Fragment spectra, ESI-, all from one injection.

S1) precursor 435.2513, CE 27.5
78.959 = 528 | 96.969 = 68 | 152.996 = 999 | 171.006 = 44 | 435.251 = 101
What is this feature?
C21H40O7P-; most likely C21H41O7P as [M-H]-. No structure assigned. Confidence 1.00.
Fragment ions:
435.251 C21H40O7P- (precursor)
171.006 C3H8O6P-
152.996 C3H6O5P-
96.969 H2O4P-
78.959 O3P-

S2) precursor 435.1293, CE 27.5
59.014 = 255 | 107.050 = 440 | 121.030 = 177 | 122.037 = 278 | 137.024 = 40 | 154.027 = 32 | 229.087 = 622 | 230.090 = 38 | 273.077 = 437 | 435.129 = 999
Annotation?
C21H23O10-; most likely C21H24O10 as [M-H]-. No structure assigned. Likely class: Stilbenes. Confidence 1.00.
Chance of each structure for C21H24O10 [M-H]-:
0.20 O=C(O)c1c(O)cccc1CCc1ccc(O)c(OC2OC(CO)C(O)C(O)C2O)c1
0.80 none of these
Fragment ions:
435.129 C21H23O10- (precursor)
273.077 C15H13O5- loss of C6H10O5
229.087 C14H13O3-
137.024 C7H5O3-
122.037 C7H6O2-•
121.030 C7H5O2-
107.050 C7H7O-
59.014 C2H3O2-

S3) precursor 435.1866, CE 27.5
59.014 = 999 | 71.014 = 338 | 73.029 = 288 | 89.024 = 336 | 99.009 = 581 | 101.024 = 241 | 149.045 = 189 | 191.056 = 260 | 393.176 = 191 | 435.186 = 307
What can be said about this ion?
C19H31O11-; most likely C19H32O11 as [M-H]-. No structure assigned. Confidence 0.97.
Chance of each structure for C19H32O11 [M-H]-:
0.16 CCC=CCCOC1OC(COC2OCC(O)(CO)C2O)C(O)C(O)C1OC(C)=O (in silico)
0.84 none of these
Fragment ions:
435.186 C19H31O11- (precursor)
191.056 C7H11O6-
149.045 C5H9O5-
101.024 C4H5O3-
99.009 C4H3O3-
89.024 C3H5O3-
73.029 C3H5O2-
71.014 C3H3O2-
59.014 C2H3O2-

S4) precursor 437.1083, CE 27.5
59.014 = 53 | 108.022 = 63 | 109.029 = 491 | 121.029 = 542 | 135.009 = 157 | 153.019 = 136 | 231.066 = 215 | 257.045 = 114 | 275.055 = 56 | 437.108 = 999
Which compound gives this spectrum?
C20H21O11-; most likely C20H22O11 as [M-H]-. No structure assigned. Confidence 0.99.
Chance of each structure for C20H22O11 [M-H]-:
0.44 O=C(O)c1c(O)ccc(Cc2cc(O)ccc2OC2OC(CO)C(O)C(O)C2O)c1O
0.56 none of these
Fragment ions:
437.108 C20H21O11- (precursor)
257.045 C14H9O5- loss of C6H12O6
231.066 C13H11O4-
153.019 C7H5O4-
121.029 C7H5O2-
109.029 C6H5O2-
108.022 C6H4O2-•
59.014 C2H3O2-

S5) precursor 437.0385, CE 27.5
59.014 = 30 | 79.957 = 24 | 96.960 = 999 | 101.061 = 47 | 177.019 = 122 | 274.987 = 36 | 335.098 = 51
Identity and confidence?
Unknown.

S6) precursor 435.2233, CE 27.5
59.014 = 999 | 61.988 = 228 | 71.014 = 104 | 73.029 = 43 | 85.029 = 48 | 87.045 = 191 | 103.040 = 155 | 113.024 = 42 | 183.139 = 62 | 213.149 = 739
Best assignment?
Ion formula C20H35O10-; adduct and structure open. Confidence 0.99.
Fragment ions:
213.149 C12H21O3-
183.139 C11H19O2-
113.024 C5H5O3-
103.040 C4H7O3-
87.045 C4H7O2-
85.029 C4H5O2-
73.029 C3H5O2-
71.014 C3H3O2-
59.014 C2H3O2-

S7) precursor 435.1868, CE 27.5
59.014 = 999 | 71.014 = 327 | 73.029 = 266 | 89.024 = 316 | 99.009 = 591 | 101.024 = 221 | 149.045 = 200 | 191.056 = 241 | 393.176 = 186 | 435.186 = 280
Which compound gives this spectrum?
C19H31O11-; most likely C19H32O11 as [M-H]-. No structure assigned. Confidence 0.97.
Chance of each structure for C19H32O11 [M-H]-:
0.16 CCC=CCCOC1OC(COC2OCC(O)(CO)C2O)C(O)C(O)C1OC(C)=O (in silico)
0.84 none of these
Fragment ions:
435.186 C19H31O11- (precursor)
393.176 C17H29O10- loss of C2H2O
191.056 C7H11O6-
149.045 C5H9O5-
101.024 C4H5O3-
99.009 C4H3O3-
89.024 C3H5O3-
73.029 C3H5O2-
71.014 C3H3O2-
59.014 C2H3O2-

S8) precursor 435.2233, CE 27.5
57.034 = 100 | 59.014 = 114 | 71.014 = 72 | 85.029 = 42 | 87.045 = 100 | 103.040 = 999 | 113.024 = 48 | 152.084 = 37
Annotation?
Ion formula C20H35O10-; adduct and structure open. Confidence 1.00.
Fragment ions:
113.024 C5H5O3-
103.040 C4H7O3-
87.045 C4H7O2-
85.029 C4H5O2-
71.014 C3H3O2-
59.014 C2H3O2-
57.034 C3H5O-

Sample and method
Species named by the depositors: Calystegia hederacea
Acquired on: Q Exactive
Study: Reference metabolome of Calystegia hederacea, several tissues, redundant spectra removed
